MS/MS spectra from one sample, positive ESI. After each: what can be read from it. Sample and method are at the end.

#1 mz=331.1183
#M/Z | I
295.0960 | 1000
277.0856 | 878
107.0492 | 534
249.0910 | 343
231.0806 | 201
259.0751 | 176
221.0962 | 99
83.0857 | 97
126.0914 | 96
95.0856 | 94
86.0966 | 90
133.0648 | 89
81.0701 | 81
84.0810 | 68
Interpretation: Likely formula C18H18O6 ([M+H]+, ion C18H19O6+). Elutes at 187 s.
Annotated peaks: 295.0960 = C18H15O4+ loss of 2 H2O; 277.0856 = C18H13O3+ loss of 3 H2O; 259.0751 = C18H11O2+ loss of H8O4; 249.0910 = C17H13O2+ loss of CH6O4; 231.0806 = C17H11O+ loss of CH8O5; 221.0962 = C16H13O+ loss of C2H6O5; 133.0648 = C9H9O+ loss of C9H10O5; 107.0492 = C7H7O+; 95.0856 = C7H11+; 83.0857 = C6H11+; 81.0701 = C6H9+

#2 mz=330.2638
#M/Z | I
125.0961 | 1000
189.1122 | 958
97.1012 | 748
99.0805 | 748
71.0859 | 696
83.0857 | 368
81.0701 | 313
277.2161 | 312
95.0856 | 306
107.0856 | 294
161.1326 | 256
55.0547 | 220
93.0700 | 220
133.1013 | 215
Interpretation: Likely formula C18H32O4 ([M+NH4]+, ion C18H36NO4+). Elutes at 192 s.
Annotated peaks: 277.2161 = C18H29O2+ loss of 2 H2O + NH3; 189.1122 = C9H17O4+ loss of C9H19N; 161.1326 = C12H17+ loss of C6H19NO4; 125.0961 = C8H13O+; 107.0856 = C8H11+; 99.0805 = C6H11O+; 97.1012 = C7H13+; 95.0856 = C7H11+; 93.0700 = C7H9+; 83.0857 = C6H11+; 81.0701 = C6H9+; 71.0859 = C5H11+; 55.0547 = C4H7+

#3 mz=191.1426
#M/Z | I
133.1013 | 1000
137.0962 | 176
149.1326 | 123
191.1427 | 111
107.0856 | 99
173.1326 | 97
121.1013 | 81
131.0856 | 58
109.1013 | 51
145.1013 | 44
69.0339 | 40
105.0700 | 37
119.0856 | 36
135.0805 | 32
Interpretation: The ion is C13H19O+. Elutes at 193 s.
Annotated peaks: 191.1427 = precursor; 173.1326 = C13H17+ loss of H2O; 149.1326 = C11H17+ loss of C2H2O; 145.1013 = C11H13+ loss of C2H6O; 137.0962 = C9H13O+ loss of C4H6; 131.0856 = C10H11+ loss of C3H8O; 109.1013 = C8H13+ loss of C5H6O; 107.0856 = C8H11+ loss of C5H8O; 69.0339 = C4H5O+ loss of C9H14
Candidates, with the chance of each: 0.05 CC1=CC(=O)CC(C)(C)C1C=CC(C)O as [M+H-H2O]+; 0.05 4-(2,6,6-Trimethylcyclohexa-1,3-dienyl)but-3-en-2-one, CC(=O)C=CC1=C(C)C=CCC1(C)C as [M+H]+; 0.04 CC(=O)C=CC1C(C)=CCC(O)C1(C)C as [M+H-H2O]+; 0.03 Megastigmatrienone, C=CC=CC1C(C)=CC(=O)CC1(C)C as [M+H]+; 0.83 other

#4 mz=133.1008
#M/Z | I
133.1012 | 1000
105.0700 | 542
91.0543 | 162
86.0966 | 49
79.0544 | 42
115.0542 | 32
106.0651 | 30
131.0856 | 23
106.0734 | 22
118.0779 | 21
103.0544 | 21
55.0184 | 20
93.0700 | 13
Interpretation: The ion is C10H13+. Elutes at 194 s.
Annotated peaks: 105.0700 = C8H9+ loss of C2H4; 91.0543 = C7H7+ loss of C3H6; 79.0544 = C6H7+ loss of C4H6

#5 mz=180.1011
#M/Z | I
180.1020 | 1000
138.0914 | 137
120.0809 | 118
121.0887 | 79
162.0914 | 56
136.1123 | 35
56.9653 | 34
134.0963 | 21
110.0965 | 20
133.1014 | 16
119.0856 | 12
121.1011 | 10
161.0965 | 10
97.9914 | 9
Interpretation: The ion is C10H14NO2+. Elutes at 194 s.
Annotated peaks: 180.1020 = precursor; 162.0914 = C10H12NO+ loss of H2O; 138.0914 = C8H12NO+ loss of C2H2O; 136.1123 = C9H14N+ loss of CO2; 134.0963 = C9H12N+ loss of CH2O2; 120.0809 = C8H10N+ loss of C2H4O2; 119.0856 = C9H11+ loss of CH3NO2; 110.0965 = C7H12N+ loss of C3H2O2

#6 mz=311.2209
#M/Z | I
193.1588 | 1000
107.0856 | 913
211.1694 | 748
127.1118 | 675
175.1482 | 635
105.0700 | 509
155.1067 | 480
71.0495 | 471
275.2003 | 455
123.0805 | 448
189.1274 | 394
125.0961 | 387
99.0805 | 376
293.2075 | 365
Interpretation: The ion is best explained as C18H31O4+. Elutes at 196 s.
Annotated peaks: 275.2003 = C18H27O2+ loss of 2 H2O; 211.1694 = C13H23O2+ loss of C5H8O2; 193.1588 = C13H21O+ loss of C5H10O3; 175.1482 = C13H19+ loss of C5H12O4; 155.1067 = C9H15O2+ loss of C9H16O2; 127.1118 = C8H15O+ loss of C10H16O3; 125.0961 = C8H13O+ loss of C10H18O3; 123.0805 = C8H11O+ loss of C10H20O3; 107.0856 = C8H11+; 105.0700 = C8H9+; 99.0805 = C6H11O+; 71.0495 = C4H7O+

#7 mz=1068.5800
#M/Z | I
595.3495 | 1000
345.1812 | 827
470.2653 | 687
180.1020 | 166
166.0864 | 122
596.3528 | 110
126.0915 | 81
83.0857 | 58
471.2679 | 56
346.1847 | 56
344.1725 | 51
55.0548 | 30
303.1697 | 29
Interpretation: No annotation. Elutes at 197 s.

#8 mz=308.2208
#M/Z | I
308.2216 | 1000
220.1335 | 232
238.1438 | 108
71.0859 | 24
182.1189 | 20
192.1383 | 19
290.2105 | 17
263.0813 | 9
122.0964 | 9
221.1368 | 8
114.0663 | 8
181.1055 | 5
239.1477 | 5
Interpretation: Ion formula probably C18H30NO3+. Elutes at 198 s.
Annotated peaks: 308.2216 = precursor; 290.2105 = C18H28NO2+ loss of H2O; 238.1438 = C13H20NO3+ loss of C5H10; 220.1335 = C13H18NO2+ loss of C5H12O; 192.1383 = C12H18NO+ loss of C6H12O2; 71.0859 = C5H11+

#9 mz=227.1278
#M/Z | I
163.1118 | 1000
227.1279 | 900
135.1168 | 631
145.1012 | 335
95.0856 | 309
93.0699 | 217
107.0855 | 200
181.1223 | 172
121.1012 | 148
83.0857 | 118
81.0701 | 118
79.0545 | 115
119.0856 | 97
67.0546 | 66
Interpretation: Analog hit: Dodecanedioic acid | O=C(O)CCCCCCCCCCC(=O)O | [M+H]+ | delta -4.0313 | -H4. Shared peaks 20, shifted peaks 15. Ion C12H19O4+, neutral C12H18O4. Suggests four fewer hydrogens (two more double bonds or rings). The scaffold is a hypothesis. Elutes at 203 s.
Annotated peaks: 227.1279 = precursor; 181.1223 = C11H17O2+ loss of CH2O2; 163.1118 = C11H15O+ loss of CH2O2 + H2O; 145.1012 = C11H13+ loss of CH6O4; 135.1168 = C10H15+ loss of C2H4O4; 119.0856 = C9H11+ loss of C3H8O4; 107.0855 = C8H11+ loss of C4H8O4; 95.0856 = C7H11+ loss of C5H8O4; 93.0699 = C7H9+ loss of C5H10O4; 83.0857 = C6H11+ loss of C6H8O4; 81.0701 = C6H9+ loss of C6H10O4; 79.0545 = C6H7+ loss of C6H12O4; 67.0546 = C5H7+ loss of C7H12O4

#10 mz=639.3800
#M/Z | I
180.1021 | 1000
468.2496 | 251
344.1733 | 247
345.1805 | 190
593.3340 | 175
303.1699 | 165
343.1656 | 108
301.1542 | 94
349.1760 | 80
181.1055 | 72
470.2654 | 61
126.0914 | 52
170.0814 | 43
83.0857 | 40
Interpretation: No confident match or formula. Elutes at 206 s.

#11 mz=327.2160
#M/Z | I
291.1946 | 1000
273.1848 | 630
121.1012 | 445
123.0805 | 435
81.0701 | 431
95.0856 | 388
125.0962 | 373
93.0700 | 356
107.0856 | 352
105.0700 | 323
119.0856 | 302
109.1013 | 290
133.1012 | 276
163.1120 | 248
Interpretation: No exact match. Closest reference: FA 18:2;O3 ([M+H-H2O]+ 311.2217), shifted by +15.9949 (+O). (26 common, 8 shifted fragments) That gives C18H31O5+. Most simply an extra oxygen (hydroxylated or oxidized form), position undetermined. Treat the relationship as a lead only. Elutes at 207 s.
Annotated peaks: 291.1946 = C18H27O3+ loss of 2 H2O; 273.1848 = C18H25O2+ loss of 3 H2O; 163.1120 = C11H15O+ loss of C7H16O4; 125.0962 = C8H13O+; 123.0805 = C8H11O+; 119.0856 = C9H11+; 109.1013 = C8H13+; 107.0856 = C8H11+; 105.0700 = C8H9+; 95.0856 = C7H11+; 93.0700 = C7H9+; 81.0701 = C6H9+

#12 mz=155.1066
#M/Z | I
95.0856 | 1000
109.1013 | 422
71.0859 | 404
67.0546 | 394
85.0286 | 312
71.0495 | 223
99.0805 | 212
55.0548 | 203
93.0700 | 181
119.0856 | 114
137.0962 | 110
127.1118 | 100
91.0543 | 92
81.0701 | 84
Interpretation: The ion is C9H15O2+. Elutes at 207 s.
Annotated peaks: 137.0962 = C9H13O+ loss of H2O; 127.1118 = C8H15O+ loss of CO; 119.0856 = C9H11+ loss of 2 H2O; 109.1013 = C8H13+ loss of CH2O2; 99.0805 = C6H11O+ loss of C3H4O; 95.0856 = C7H11+ loss of C2H4O2; 93.0700 = C7H9+ loss of C2H6O2; 91.0543 = C7H7+ loss of C2H8O2; 85.0286 = C4H5O2+ loss of C5H10; 81.0701 = C6H9+ loss of C3H6O2; 71.0859 = C5H11+ loss of C4H4O2; 71.0495 = C4H7O+ loss of C5H8O; 67.0546 = C5H7+ loss of C4H8O2; 55.0548 = C4H7+ loss of C5H8O2

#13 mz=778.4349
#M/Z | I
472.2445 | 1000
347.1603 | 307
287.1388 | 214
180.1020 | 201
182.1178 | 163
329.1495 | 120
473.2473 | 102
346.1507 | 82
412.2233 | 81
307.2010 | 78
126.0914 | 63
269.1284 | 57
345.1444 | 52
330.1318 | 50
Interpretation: Not annotated. Elutes at 209 s.

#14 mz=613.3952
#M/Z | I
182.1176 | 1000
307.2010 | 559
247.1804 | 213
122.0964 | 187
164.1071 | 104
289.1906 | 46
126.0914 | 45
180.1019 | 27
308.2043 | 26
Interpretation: No annotation. Elutes at 210 s.

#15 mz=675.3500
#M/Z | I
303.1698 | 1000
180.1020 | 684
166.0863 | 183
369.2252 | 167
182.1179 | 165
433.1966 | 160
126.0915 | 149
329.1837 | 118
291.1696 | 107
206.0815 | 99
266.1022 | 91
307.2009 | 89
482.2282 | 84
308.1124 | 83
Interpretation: No confident match or formula. Elutes at 215 s.

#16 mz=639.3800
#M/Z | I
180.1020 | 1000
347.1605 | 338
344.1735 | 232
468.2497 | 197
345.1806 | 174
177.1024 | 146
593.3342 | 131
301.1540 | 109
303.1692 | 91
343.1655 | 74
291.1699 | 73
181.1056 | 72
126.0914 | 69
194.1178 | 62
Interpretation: Not annotated. Elutes at 216 s.

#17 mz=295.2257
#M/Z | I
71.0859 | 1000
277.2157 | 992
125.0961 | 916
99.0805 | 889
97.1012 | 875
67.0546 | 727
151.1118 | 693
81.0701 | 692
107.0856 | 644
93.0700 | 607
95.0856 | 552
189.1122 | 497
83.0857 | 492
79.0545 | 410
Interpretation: The ion is C18H31O3+. Likely class: Fatty Acyls. Elutes at 221 s.
Annotated peaks: 277.2157 = C18H29O2+ loss of H2O; 151.1118 = C10H15O+ loss of C8H16O2; 125.0961 = C8H13O+ loss of C10H18O2; 107.0856 = C8H11+ loss of C10H20O3; 99.0805 = C6H11O+ loss of C12H20O2; 97.1012 = C7H13+ loss of C11H18O3; 95.0856 = C7H11+; 93.0700 = C7H9+; 83.0857 = C6H11+; 81.0701 = C6H9+; 79.0545 = C6H7+; 71.0859 = C5H11+; 67.0546 = C5H7+

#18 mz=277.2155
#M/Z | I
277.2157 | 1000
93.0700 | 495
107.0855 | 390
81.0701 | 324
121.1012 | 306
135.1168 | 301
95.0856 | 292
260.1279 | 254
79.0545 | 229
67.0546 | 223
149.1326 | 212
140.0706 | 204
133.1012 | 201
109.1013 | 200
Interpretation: The ion is C18H29O2+. Co-elutes with scan 17, which gives this ion as a fragment: possibly formed in the source. Elutes at 222 s.
Annotated peaks: 277.2157 = precursor; 149.1326 = C11H17+ loss of C7H12O2; 135.1168 = C10H15+ loss of C8H14O2; 109.1013 = C8H13+ loss of C10H16O2; 107.0855 = C8H11+ loss of C10H18O2; 95.0856 = C7H11+ loss of C11H18O2; 93.0700 = C7H9+ loss of C11H20O2; 81.0701 = C6H9+ loss of C12H20O2; 79.0545 = C6H7+ loss of C12H22O2; 67.0546 = C5H7+

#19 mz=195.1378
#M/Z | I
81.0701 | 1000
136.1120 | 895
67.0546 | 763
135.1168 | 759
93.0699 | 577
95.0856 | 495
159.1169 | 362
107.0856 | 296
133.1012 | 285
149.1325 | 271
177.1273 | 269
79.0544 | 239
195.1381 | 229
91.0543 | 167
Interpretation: The ion is C12H19O2+. Elutes at 222 s.
Annotated peaks: 195.1381 = precursor; 177.1273 = C12H17O+ loss of H2O; 159.1169 = C12H15+ loss of 2 H2O; 149.1325 = C11H17+ loss of CH2O2; 135.1168 = C10H15+ loss of C2H4O2; 107.0856 = C8H11+ loss of C4H8O2; 95.0856 = C7H11+ loss of C5H8O2; 93.0699 = C7H9+ loss of C5H10O2; 91.0543 = C7H7+ loss of C5H12O2; 81.0701 = C6H9+ loss of C6H10O2; 79.0544 = C6H7+ loss of C6H12O2; 67.0546 = C5H7+ loss of C7H12O2

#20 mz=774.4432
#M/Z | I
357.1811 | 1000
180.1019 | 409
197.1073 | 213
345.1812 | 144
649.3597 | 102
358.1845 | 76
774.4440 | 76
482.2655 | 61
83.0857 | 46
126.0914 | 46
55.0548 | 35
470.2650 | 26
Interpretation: Unknown. Elutes at 224 s.

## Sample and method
Species: Homo sapiens
MS platform: Q Exactive
Preparation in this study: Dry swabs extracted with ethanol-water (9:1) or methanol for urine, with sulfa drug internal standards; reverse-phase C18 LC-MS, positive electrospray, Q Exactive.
Extract: ethanol-water (9:1)
Material: feces
Clinical group: healthy
Method: C18 positive ESI, Q Exactive
Data set: Amerindians UrbanizationGradient
